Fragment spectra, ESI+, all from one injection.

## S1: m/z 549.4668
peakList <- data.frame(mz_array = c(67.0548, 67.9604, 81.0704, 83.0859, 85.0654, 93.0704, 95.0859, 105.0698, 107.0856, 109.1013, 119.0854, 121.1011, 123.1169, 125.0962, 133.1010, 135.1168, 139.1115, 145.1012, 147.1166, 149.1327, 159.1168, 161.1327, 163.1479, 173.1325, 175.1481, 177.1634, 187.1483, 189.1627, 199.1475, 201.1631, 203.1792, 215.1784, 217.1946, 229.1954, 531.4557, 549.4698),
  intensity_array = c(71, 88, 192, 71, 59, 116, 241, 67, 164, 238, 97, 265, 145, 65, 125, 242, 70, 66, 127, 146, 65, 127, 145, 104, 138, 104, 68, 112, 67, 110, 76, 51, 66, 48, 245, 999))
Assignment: Formula only (level 4): ion C38H61O2+; adduct uncertain. RT = 21.1 min.
Assigned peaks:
  m/z 549.4698 C38H61O2+ precursor
  m/z 531.4557 C38H59O+ loss of H2O
  m/z 229.1954 C17H25+
  m/z 217.1946 C16H25+
  m/z 215.1784 C16H23+
  m/z 203.1792 C15H23+
  m/z 201.1631 C15H21+
  m/z 199.1475 C15H19+
  m/z 187.1483 C14H19+
  m/z 177.1634 C13H21+
  m/z 175.1481 C13H19+
  m/z 173.1325 C13H17+
  m/z 163.1479 C12H19+
  m/z 161.1327 C12H17+
  m/z 159.1168 C12H15+
  m/z 149.1327 C11H17+
  m/z 147.1166 C11H15+
  m/z 145.1012 C11H13+
  m/z 139.1115 C9H15O+
  m/z 135.1168 C10H15+
  m/z 133.1010 C10H13+
  m/z 125.0962 C8H13O+
  m/z 123.1169 C9H15+
  m/z 119.0854 C9H11+
  m/z 109.1013 C8H13+
  m/z 107.0856 C8H11+
  m/z 105.0698 C8H9+
  m/z 95.0859 C7H11+
  m/z 93.0704 C7H9+
  m/z 85.0654 C5H9O+
  m/z 83.0859 C6H11+
  m/z 81.0704 C6H9+
  m/z 67.0548 C5H7+

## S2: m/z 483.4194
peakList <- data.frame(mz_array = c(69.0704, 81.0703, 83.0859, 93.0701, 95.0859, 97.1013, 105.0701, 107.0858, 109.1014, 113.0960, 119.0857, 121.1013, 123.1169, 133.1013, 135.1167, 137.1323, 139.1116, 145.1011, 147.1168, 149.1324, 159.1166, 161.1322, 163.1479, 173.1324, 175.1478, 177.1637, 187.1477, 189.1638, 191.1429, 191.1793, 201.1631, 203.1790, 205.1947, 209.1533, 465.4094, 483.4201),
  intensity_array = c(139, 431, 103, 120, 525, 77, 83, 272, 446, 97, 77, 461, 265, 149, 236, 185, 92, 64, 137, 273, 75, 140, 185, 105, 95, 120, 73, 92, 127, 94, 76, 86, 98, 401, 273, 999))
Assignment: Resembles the [M+H-H2O]+ spectrum of Allobetulin (CC1(C)CCC23CCC4(C)C(CCC5C6(C)CCC(O)C(C)(C)C6CCC54C)C2C1OC3, m/z 425.3778); the precursor differs by +C3H6O. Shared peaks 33, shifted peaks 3. That gives C33H55O2+. Treat the relationship as a lead only. RT = 21.1 min.
Assigned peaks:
  m/z 483.4201 C33H55O2+ precursor
  m/z 465.4094 C33H53O+ loss of H2O
  m/z 205.1947 C15H25+
  m/z 203.1790 C15H23+
  m/z 201.1631 C15H21+
  m/z 191.1793 C14H23+
  m/z 191.1429 C13H19O+
  m/z 189.1638 C14H21+
  m/z 187.1477 C14H19+
  m/z 177.1637 C13H21+
  m/z 175.1478 C13H19+
  m/z 173.1324 C13H17+
  m/z 163.1479 C12H19+
  m/z 161.1322 C12H17+
  m/z 159.1166 C12H15+
  m/z 149.1324 C11H17+
  m/z 147.1168 C11H15+
  m/z 145.1011 C11H13+
  m/z 139.1116 C9H15O+
  m/z 137.1323 C10H17+
  m/z 135.1167 C10H15+
  m/z 133.1013 C10H13+
  m/z 123.1169 C9H15+
  m/z 119.0857 C9H11+
  m/z 113.0960 C7H13O+
  m/z 109.1014 C8H13+
  m/z 107.0858 C8H11+
  m/z 105.0701 C8H9+
  m/z 97.1013 C7H13+
  m/z 95.0859 C7H11+
  m/z 93.0701 C7H9+
  m/z 83.0859 C6H11+
  m/z 81.0703 C6H9+
  m/z 69.0704 C5H9+

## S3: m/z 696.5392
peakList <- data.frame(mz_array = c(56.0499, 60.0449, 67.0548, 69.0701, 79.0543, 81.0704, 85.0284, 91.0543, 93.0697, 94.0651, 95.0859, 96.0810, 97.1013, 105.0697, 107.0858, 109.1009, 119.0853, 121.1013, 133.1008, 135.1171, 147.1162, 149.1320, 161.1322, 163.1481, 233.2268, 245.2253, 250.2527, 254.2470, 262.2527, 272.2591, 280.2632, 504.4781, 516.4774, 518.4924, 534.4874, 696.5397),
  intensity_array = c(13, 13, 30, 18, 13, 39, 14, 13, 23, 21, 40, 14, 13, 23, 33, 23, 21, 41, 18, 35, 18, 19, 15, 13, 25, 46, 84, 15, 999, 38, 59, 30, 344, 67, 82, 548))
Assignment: Ion formula C40H74NO8+; adduct and structure open. RT = 21.2 min.
Assigned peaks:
  m/z 696.5397 C40H74NO8+ precursor
  m/z 534.4874 C34H64NO3+ loss of C6H10O5
  m/z 518.4924 C34H64NO2+ loss of C6H10O6
  m/z 516.4774 C34H62NO2+ loss of C6H12O6
  m/z 280.2632 C18H34NO+
  m/z 262.2527 C18H32N+
  m/z 250.2527 C17H32N+
  m/z 95.0859 C7H11+

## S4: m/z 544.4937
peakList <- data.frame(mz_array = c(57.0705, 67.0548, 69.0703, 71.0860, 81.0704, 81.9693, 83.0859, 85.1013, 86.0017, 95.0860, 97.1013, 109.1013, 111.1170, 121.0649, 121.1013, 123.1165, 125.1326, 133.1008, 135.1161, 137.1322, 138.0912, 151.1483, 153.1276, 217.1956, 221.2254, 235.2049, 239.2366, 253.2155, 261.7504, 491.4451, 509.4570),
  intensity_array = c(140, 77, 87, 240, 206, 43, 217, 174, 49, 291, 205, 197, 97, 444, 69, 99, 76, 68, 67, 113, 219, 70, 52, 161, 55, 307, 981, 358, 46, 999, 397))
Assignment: Ion formula C32H66NO5+; adduct and structure open. RT = 21.4 min.
Assigned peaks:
  m/z 509.4570 C32H61O4+ loss of H2O + NH3
  m/z 491.4451 C32H59O3+ loss of 2 H2O + NH3
  m/z 253.2155 C16H29O2+
  m/z 239.2366 C16H31O+
  m/z 235.2049 C16H27O+
  m/z 217.1956 C16H25+
  m/z 153.1276 C10H17O+
  m/z 151.1483 C11H19+
  m/z 137.1322 C10H17+
  m/z 135.1161 C10H15+
  m/z 133.1008 C10H13+
  m/z 125.1326 C9H17+
  m/z 123.1165 C9H15+
  m/z 121.0649 C8H9O+
  m/z 111.1170 C8H15+
  m/z 109.1013 C8H13+
  m/z 97.1013 C7H13+
  m/z 95.0860 C7H11+
  m/z 85.1013 C6H13+
  m/z 83.0859 C6H11+
  m/z 81.0704 C6H9+
  m/z 71.0860 C5H11+
  m/z 69.0703 C5H9+
  m/z 67.0548 C5H7+
  m/z 57.0705 C4H9+

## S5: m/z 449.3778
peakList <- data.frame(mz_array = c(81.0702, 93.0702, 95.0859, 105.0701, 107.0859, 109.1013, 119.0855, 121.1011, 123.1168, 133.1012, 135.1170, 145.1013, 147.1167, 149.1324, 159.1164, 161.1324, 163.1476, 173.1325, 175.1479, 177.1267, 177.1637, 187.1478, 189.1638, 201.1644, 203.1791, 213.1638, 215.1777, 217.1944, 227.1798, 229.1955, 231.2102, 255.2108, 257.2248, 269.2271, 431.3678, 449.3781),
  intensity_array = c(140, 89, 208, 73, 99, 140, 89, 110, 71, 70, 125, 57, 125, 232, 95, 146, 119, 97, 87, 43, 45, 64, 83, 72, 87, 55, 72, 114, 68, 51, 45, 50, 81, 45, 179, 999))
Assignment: Formula only (level 4): ion C32H49O+; adduct uncertain. RT = 21.6 min.
Assigned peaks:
  m/z 449.3781 C32H49O+ precursor
  m/z 431.3678 C32H47+ loss of H2O
  m/z 269.2271 C20H29+ loss of C12H20O
  m/z 255.2108 C19H27+ loss of C13H22O
  m/z 231.2102 C17H27+
  m/z 229.1955 C17H25+
  m/z 227.1798 C17H23+
  m/z 217.1944 C16H25+
  m/z 213.1638 C16H21+
  m/z 203.1791 C15H23+
  m/z 201.1644 C15H21+
  m/z 189.1638 C14H21+
  m/z 187.1478 C14H19+
  m/z 177.1637 C13H21+
  m/z 177.1267 C12H17O+
  m/z 175.1479 C13H19+
  m/z 173.1325 C13H17+
  m/z 163.1476 C12H19+
  m/z 161.1324 C12H17+
  m/z 159.1164 C12H15+
  m/z 149.1324 C11H17+
  m/z 147.1167 C11H15+
  m/z 145.1013 C11H13+
  m/z 135.1170 C10H15+
  m/z 133.1012 C10H13+
  m/z 123.1168 C9H15+
  m/z 119.0855 C9H11+
  m/z 109.1013 C8H13+
  m/z 107.0859 C8H11+
  m/z 105.0701 C8H9+
  m/z 95.0859 C7H11+
  m/z 93.0702 C7H9+
  m/z 81.0702 C6H9+

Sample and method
Species: Solanum capsicoides
Mass spectrometer: Q Exactive Plus
Preparation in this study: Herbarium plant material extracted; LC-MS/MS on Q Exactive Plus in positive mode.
Material: herbarium plant specimen
Method: positive mode, Q Exactive Plus
Dataset: RFA Herbarium Solanum samples 2018
Accession: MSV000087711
